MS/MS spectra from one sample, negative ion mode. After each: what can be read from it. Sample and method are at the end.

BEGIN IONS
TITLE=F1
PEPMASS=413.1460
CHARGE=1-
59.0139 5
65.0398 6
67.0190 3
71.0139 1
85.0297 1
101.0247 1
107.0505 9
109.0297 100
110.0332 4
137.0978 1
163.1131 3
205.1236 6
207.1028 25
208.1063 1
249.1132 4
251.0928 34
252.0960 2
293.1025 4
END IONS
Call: Main product ions: 251.0928 C13H15O5-, 207.1028 C12H15O3-, 205.1236 C13H17O2-, 109.0297 C6H5O2-, 107.0505 C7H7O-, 65.0398 C5H5-. Formula only (level 4): C19H26O10, [M-H]-. Collision energy 27.5.

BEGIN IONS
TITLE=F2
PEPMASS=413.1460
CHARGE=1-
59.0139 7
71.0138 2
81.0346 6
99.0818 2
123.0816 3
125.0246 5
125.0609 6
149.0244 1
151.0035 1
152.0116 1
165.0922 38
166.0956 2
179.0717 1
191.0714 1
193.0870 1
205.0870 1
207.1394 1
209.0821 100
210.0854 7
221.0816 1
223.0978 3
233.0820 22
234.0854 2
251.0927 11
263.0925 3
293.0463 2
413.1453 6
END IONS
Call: Assigned ions: 233.0820 C13H13O4-, 209.0821 C11H13O4-, 165.0922 C10H13O2-. Ion C19H25O10-, likely [M-H]- of C19H26O10; structure open. Collision energy 27.5.

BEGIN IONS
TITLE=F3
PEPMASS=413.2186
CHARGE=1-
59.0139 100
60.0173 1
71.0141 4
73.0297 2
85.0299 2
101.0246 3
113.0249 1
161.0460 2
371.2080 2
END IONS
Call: Ion formula C21H33O8-; adduct and structure open. Collision energy 27.5.

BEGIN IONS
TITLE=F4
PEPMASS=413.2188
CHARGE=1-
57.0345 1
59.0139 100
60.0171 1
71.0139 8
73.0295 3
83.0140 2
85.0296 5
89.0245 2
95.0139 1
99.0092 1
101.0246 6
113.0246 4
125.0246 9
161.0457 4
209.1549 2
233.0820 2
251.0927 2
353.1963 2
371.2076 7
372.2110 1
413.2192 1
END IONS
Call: Peaks explained: 371.2076 C19H31O7-, 125.0246 C6H5O3-, 101.0246 C4H5O3-, 85.0296 C4H5O2-, 71.0139 C3H3O2-, 59.0139 C2H3O2-. Ion C21H33O8-, likely [M-H]- of C21H34O8; structure open. Collision energy 27.5.
Candidates for C21H34O8 [M-H]-, with the chance of each: CC(=O)OC1C(OC(C)CCC2C(C)=CC(=O)CC2(C)C)OC(CO)C(O)C1O (in silico), p=10% | something else, p=90%

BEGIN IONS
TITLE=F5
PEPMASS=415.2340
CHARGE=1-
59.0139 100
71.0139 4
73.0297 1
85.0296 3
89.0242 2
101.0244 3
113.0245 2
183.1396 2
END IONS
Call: Assigned ions: 71.0139 C3H3O2-, 59.0139 C2H3O2-. Ion formula C21H35O8-; adduct and structure open. Collision energy 27.5.

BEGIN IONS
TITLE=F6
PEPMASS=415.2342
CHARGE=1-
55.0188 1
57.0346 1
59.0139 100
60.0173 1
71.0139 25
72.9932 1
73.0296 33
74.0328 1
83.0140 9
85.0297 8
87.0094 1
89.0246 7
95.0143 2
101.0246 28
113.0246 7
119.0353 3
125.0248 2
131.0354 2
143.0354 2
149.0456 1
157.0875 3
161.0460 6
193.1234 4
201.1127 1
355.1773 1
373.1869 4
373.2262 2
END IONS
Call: Fragments: 73.0296 C3H5O2-, 59.0139 C2H3O2-. Ion C21H35O8-, likely [M-H]- of C21H36O8; structure open. Collision energy 27.5.

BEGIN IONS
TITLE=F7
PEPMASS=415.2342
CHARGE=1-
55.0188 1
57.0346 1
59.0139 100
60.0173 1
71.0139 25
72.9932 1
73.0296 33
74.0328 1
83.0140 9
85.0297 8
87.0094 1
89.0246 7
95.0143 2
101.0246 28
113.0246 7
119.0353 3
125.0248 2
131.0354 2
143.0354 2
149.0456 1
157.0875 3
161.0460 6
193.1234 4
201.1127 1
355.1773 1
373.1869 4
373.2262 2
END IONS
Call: Assigned ions: 101.0246 C4H5O3-, 73.0296 C3H5O2-, 59.0139 C2H3O2-. Ion C21H35O8-, likely [M-H]- of C21H36O8; structure open. Collision energy 27.5.

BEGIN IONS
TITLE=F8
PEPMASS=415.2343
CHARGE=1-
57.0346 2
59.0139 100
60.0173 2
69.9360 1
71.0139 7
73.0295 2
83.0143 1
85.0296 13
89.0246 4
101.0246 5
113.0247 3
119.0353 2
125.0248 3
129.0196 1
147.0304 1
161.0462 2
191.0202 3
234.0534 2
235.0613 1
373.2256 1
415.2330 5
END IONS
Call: Fragments: 101.0246 C4H5O3-, 89.0246 C3H5O3-, 85.0296 C4H5O2-, 71.0139 C3H3O2-, 59.0139 C2H3O2-. Ion C21H35O8-, likely [M-H]- of C21H36O8; structure open. Collision energy 27.5.

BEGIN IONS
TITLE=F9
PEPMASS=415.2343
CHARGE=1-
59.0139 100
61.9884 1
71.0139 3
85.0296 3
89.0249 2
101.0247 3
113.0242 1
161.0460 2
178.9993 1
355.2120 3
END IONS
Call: Ion formula C21H35O8-; adduct and structure open. Collision energy 27.5.

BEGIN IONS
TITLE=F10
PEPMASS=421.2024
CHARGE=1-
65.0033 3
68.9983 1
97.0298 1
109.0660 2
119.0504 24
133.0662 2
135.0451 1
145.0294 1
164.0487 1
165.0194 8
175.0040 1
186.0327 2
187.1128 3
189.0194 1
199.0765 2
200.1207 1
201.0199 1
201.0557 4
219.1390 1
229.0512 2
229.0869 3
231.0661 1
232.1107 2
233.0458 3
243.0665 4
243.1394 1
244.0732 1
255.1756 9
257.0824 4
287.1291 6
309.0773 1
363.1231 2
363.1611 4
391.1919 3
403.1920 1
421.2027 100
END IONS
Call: Peaks explained: 255.1756 C18H23O-, 165.0194 C8H5O4-, 119.0504 C8H7O-. Ion formula C26H29O5-; adduct and structure open. Collision energy 27.5.

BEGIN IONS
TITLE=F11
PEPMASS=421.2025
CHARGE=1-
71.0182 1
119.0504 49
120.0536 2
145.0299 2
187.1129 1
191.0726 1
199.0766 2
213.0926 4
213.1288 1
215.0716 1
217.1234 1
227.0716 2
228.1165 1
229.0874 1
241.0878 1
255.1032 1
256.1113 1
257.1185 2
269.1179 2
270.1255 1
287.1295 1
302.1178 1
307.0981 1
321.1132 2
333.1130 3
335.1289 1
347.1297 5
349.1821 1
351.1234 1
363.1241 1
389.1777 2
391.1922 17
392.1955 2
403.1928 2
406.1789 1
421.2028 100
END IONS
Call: Main product ions: 391.1922 C25H27O4-, 347.1297 C22H19O4-, 119.0504 C8H7O-. Ion C26H29O5-, likely [M-H]- of C26H30O5; structure open. Collision energy 27.5.

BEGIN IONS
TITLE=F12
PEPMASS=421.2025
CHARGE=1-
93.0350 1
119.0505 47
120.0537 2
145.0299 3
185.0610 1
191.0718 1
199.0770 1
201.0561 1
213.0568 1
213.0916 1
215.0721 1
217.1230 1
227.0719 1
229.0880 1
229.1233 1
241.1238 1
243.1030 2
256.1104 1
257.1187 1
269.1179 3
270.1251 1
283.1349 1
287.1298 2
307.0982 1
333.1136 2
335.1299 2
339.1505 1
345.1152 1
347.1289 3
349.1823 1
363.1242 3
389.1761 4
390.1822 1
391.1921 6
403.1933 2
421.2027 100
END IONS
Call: Ion C26H29O5-, likely [M-H]- of C26H30O5; structure open. Collision energy 27.5.

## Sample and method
Source given for the study: Rhynchosia volubilis
Mass spectrometer: Q Exactive
Dataset: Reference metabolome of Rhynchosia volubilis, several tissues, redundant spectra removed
